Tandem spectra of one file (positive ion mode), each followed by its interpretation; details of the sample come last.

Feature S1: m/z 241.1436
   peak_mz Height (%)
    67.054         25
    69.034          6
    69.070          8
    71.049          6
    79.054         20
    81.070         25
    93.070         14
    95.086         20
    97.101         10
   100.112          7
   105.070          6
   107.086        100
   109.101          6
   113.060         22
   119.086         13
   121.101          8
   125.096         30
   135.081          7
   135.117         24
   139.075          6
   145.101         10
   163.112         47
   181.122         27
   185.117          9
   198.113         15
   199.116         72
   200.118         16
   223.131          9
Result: The ion is C13H21O4+. (p = 0.94). Retention 248 s.
Peak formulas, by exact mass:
67.054 C5H7+
69.034 C4H5O+
69.070 C5H9+
71.049 C4H7O+
79.054 C6H7+
81.070 C6H9+
93.070 C7H9+
95.086 C7H11+
97.101 C7H13+
105.070 C8H9+
107.086 C8H11+
109.101 C8H13+
113.060 C6H9O2+
119.086 C9H11+
121.101 C9H13+
125.096 C8H13O+
135.081 C9H11O+
135.117 C10H15+
139.075 C8H11O2+
145.101 C11H13+ (C2H8O4 lost)
163.112 C11H15O+ (C2H6O3 lost)
181.122 C11H17O2+ (C2H4O2 lost)
185.117 C10H17O3+ (C3H4O lost)

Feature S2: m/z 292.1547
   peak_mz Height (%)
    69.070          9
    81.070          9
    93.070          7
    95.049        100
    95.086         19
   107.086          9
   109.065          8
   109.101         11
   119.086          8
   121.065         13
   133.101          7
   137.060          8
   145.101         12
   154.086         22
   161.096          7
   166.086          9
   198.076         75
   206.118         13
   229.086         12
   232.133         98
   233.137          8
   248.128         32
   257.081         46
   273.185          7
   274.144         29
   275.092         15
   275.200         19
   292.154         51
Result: Ion C16H22NO4+, likely [M+H]+ of C16H21NO4; structure open. (p = 0.74). Retention 240 s.
Peak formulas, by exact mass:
69.070 C5H9+
81.070 C6H9+
93.070 C7H9+
95.049 C6H7O+
95.086 C7H11+
107.086 C8H11+
109.065 C7H9O+
109.101 C8H13+
119.086 C9H11+
121.065 C8H9O+
133.101 C10H13+
137.060 C8H9O2+
145.101 C11H13+
154.086 C8H12NO2+
161.096 C11H13O+
166.086 C9H12NO2+
198.076 C9H12NO4+ (C7H10 lost)
206.118 C12H16NO2+ (C4H6O2 lost)
229.086 C14H13O3+ (C2H9NO lost)
232.133 C14H18NO2+ (C2H4O2 lost)
248.128 C14H18NO3+ (C2H4O lost)
274.144 C16H20NO3+ (H2O lost)
292.154 C16H22NO4+ precursor

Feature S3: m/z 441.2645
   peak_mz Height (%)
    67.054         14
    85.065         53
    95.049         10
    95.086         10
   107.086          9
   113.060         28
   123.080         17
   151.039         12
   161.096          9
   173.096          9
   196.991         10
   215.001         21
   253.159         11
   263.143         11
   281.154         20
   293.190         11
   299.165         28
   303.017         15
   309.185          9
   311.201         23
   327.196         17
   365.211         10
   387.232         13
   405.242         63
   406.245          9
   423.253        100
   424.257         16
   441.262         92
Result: The ion is C27H37O5+. (p = 1.00). Retention 240 s.
Peak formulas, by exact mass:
67.054 C5H7+
85.065 C5H9O+
95.049 C6H7O+
95.086 C7H11+
107.086 C8H11+
113.060 C6H9O2+
123.080 C8H11O+
151.039 C8H7O3+
161.096 C11H13O+
173.096 C12H13O+
253.159 C18H21O+
263.143 C19H19O+
281.154 C19H21O2+
293.190 C21H25O+
299.165 C19H23O3+
309.185 C21H25O2+
311.201 C21H27O2+
327.196 C21H27O3+
365.211 C24H29O3+ (C3H8O2 lost)
387.232 C27H31O2+ (3 H2O lost)
405.242 C27H33O3+ (2 H2O lost)
423.253 C27H35O4+ (H2O lost)
441.262 C27H37O5+ precursor

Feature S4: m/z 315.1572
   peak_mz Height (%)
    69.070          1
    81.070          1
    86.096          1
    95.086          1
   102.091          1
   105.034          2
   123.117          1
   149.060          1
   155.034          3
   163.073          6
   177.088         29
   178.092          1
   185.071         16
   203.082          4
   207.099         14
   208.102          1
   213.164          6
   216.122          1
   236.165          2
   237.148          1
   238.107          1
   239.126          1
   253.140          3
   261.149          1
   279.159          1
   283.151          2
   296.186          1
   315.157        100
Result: No confident match or formula. Retention 247 s.

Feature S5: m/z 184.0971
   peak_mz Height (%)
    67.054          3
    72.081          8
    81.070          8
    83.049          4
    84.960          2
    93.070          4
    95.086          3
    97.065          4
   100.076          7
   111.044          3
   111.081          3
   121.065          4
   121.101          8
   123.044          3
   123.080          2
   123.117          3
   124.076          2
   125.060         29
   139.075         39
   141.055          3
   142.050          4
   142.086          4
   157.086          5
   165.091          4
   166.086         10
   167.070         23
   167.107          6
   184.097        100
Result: The ion is C9H14NO3+. (p = 1.00). Retention 245 s.
Peak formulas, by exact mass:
67.054 C5H7+
72.081 C4H10N+
81.070 C6H9+
83.049 C5H7O+
93.070 C7H9+ (C2H5NO3 lost)
95.086 C7H11+ (C2H3NO3 lost)
97.065 C6H9O+ (C3H5NO2 lost)
100.076 C5H10NO+ (C4H4O2 lost)
111.044 C6H7O2+ (C3H7NO lost)
111.081 C7H11O+ (C2H3NO2 lost)
121.065 C8H9O+ (CH5NO2 lost)
123.044 C7H7O2+ (C2H7NO lost)
123.080 C8H11O+ (CH3NO2 lost)
124.076 C7H10NO+ (C2H4O2 lost)
125.060 C7H9O2+ (C2H5NO lost)
139.075 C8H11O2+ (CH3NO lost)
141.055 C7H9O3+ (C2H5N lost)
142.050 C6H8NO3+ (C3H6 lost)
142.086 C7H12NO2+ (C2H2O lost)
157.086 C8H13O3+ (HCN lost)
166.086 C9H12NO2+ (H2O lost)
167.070 C9H11O3+ (NH3 lost)
184.097 C9H14NO3+ precursor

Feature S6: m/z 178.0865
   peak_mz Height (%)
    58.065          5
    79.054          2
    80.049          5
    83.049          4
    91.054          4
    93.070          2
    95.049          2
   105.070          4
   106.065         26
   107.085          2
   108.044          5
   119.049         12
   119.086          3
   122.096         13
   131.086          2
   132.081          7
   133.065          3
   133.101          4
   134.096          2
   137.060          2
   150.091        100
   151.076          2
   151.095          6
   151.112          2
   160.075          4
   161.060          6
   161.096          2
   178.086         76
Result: The ion is C10H12NO2+. Possibly formed in the source. (p = 1.00). Retention 245 s.
Peak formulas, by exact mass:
58.065 C3H8N+
80.049 C5H6N+ (C5H6O2 lost)
91.054 C7H7+ (C3H5NO2 lost)
106.065 C7H8N+ (C3H4O2 lost)
108.044 C6H6NO+ (C4H6O lost)
119.049 C8H7O+ (C2H5NO lost)
122.096 C8H12N+ (C2O2 lost)
132.081 C9H10N+ (CH2O2 lost)
150.091 C9H12NO+ (CO lost)
161.060 C10H9O2+ (NH3 lost)
178.086 C10H12NO2+ precursor

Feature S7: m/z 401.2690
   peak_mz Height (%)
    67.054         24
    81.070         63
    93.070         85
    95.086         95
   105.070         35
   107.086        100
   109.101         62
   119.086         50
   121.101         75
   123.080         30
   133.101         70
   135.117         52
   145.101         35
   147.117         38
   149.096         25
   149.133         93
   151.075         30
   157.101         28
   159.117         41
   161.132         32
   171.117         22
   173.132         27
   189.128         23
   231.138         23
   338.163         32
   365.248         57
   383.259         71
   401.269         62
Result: The ion is C25H37O4+. (p = 1.00). Retention 243 s.
Peak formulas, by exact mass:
67.054 C5H7+
81.070 C6H9+
93.070 C7H9+
95.086 C7H11+
105.070 C8H9+
107.086 C8H11+
109.101 C8H13+
119.086 C9H11+
121.101 C9H13+
123.080 C8H11O+
133.101 C10H13+
135.117 C10H15+
145.101 C11H13+
147.117 C11H15+
149.096 C10H13O+
149.133 C11H17+
151.075 C9H11O2+
157.101 C12H13+
159.117 C12H15+
161.132 C12H17+
171.117 C13H15+
173.132 C13H17+
189.128 C13H17O+
231.138 C15H19O2+
365.248 C25H33O2+ (2 H2O lost)
383.259 C25H35O3+ (H2O lost)
401.269 C25H37O4+ precursor

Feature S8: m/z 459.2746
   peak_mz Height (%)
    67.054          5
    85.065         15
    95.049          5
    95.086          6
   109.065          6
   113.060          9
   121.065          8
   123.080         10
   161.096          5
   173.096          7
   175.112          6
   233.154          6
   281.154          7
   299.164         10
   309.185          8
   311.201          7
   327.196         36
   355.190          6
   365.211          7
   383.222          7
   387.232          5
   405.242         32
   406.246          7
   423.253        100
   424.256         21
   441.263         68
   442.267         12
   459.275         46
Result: The ion is C27H39O6+. Class: Steroids and steroid derivatives. (p = 0.99). Retention 240 s.
Peak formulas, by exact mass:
67.054 C5H7+
85.065 C5H9O+
95.049 C6H7O+
95.086 C7H11+
109.065 C7H9O+
113.060 C6H9O2+
121.065 C8H9O+
123.080 C8H11O+
161.096 C11H13O+
173.096 C12H13O+
175.112 C12H15O+
233.154 C15H21O2+
281.154 C19H21O2+
299.164 C19H23O3+
309.185 C21H25O2+
311.201 C21H27O2+
327.196 C21H27O3+
355.190 C22H27O4+
365.211 C24H29O3+ (C3H10O3 lost)
383.222 C24H31O4+ (C3H8O2 lost)
387.232 C27H31O2+ (H8O4 lost)
405.242 C27H33O3+ (3 H2O lost)
423.253 C27H35O4+ (2 H2O lost)
441.263 C27H37O5+ (H2O lost)
459.275 C27H39O6+ precursor

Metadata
Species: Alternaria
Instrument: Q Exactive
Study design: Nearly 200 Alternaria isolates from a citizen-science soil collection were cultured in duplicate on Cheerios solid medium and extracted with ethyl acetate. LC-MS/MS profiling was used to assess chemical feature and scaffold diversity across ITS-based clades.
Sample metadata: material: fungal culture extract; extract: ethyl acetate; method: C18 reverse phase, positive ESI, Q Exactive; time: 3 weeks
Project: Chemical and Genetic Fungal Diversity
Tags: LCMS, ALTERNARIA
